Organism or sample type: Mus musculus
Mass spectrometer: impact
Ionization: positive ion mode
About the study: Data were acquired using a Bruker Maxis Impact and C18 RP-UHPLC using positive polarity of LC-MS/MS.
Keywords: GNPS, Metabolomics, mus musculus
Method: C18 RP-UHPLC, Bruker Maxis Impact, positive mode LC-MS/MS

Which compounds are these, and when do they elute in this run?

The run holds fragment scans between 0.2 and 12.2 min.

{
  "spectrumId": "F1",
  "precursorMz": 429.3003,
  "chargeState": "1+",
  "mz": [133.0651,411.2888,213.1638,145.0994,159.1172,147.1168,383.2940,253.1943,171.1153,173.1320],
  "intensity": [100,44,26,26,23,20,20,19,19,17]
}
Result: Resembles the [M+H-2H2O]+ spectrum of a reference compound (COC(=O)C(C)=CCCC(C)C1CCC2C3C(O)CC4CC(O)CCC4(C)C3CC(O)C12C, m/z 427.3207); the precursor differs by +O -CH2. That gives C27H41O4+. Treat the relationship as a lead only. Observed at 5.5 min.
Fragment ions: 133.0651 = C9H9O+; 159.1172 = C12H15+; 173.1320 = C13H17+; 213.1638 = C16H21+; 253.1943 = C19H25+; 411.2888 = C27H39O3+ (H2O lost)

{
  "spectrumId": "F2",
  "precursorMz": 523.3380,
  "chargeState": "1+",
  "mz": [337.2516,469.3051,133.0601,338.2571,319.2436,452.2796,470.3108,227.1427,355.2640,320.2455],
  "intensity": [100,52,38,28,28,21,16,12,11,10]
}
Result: Level 2: Asn-CA | C28H46N2O7 | [M+H]+ | C12(C)CCC(O)CC1CC(O)C1C2CC(O)C2(C)C(C(C)CCC(=O)NC(CC(N)=O)C(=O)O)CCC12. Observed at 4.5 min.
Fragment ions: 133.0601 = C4H9N2O3+; 227.1427 = C16H19O+; 355.2640 = C24H35O2+; 452.2796 = C28H38NO4+ (H9NO3 lost); 469.3051 = C28H41N2O4+ (3 H2O lost)

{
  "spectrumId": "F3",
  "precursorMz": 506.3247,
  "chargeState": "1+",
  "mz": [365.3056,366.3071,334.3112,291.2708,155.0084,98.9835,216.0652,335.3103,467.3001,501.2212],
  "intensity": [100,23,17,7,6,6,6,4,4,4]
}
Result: Fragments are those of a lysophosphatidylethanolamine. Mass fits LPE 20:2, C25H48NO7P, as [M+H]+. Observed at 6.8 min.
Fragment ions: 98.9835 = H4O4P+; 216.0652 = C12H10NO3+; 334.3112 = C22H40NO+; 365.3056 = C23H41O3+

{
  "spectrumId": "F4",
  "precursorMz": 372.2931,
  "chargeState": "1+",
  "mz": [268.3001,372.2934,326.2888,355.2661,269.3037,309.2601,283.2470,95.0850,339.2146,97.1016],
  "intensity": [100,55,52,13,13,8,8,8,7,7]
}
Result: Ion C21H42NO2S+, likely [M+H]+ of C21H41NO2S; structure open. Class: Carboxylic acids and derivatives. Observed at 8.1 min.
Fragment ions: 95.0850 = C7H11+; 97.1016 = C7H13+; 268.3001 = C18H38N+; 309.2601 = C20H37S+ (CH5NO2 lost); 326.2888 = C20H40NS+ (CH2O2 lost); 355.2661 = C21H39O2S+ (NH3 lost); 372.2934 = precursor
Chance of each structure for C21H41NO2S [M+H]+: CCCCCCCCCCCCCCCCCC1NC(C(=O)O)CS1 (in silico), p=0.22; other, p=0.78

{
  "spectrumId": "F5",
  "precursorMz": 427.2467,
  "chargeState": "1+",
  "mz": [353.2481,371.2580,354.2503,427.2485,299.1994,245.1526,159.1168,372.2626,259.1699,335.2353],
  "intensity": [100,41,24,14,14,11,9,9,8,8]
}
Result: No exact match. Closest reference: 3-Dehydrocholic acid, CC(CCC(=O)O)C1CCC2C3C(O)CC4CC(=O)CCC4(C)C3CC(O)C12C ([M+Na]+ 429.2611), shifted by -2.0157 (-H2). Formula C24H36O5, [M+Na]+. The link is tentative. Observed at 4.7 min.
Fragment ions: 159.1168 = C12H15+; 245.1526 = C16H21O2+; 353.2481 = C24H33O2+ (H3NaO3 lost); 427.2485 = precursor
